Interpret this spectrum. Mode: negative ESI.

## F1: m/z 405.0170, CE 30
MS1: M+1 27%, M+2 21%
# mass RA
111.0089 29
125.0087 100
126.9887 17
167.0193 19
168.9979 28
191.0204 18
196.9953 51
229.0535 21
C18H8F3N2O4S- fits the precursor and fragments; [M-H]- of C18H9F3N2O4S. Structure not assigned. It comes off at 41 s.

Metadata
Organism or sample type: Ipomoea batatas
Acquired on: Shimadzu LCMS-9030
Method: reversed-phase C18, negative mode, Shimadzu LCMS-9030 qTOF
Strain: Bellevue
Extract: 80% methanol
Material: leaves
Sample: chromatography: Reversed phase; Shim pack Velox C18 (100 x 2.1 mm, 2.7 um); number: 4
Dataset: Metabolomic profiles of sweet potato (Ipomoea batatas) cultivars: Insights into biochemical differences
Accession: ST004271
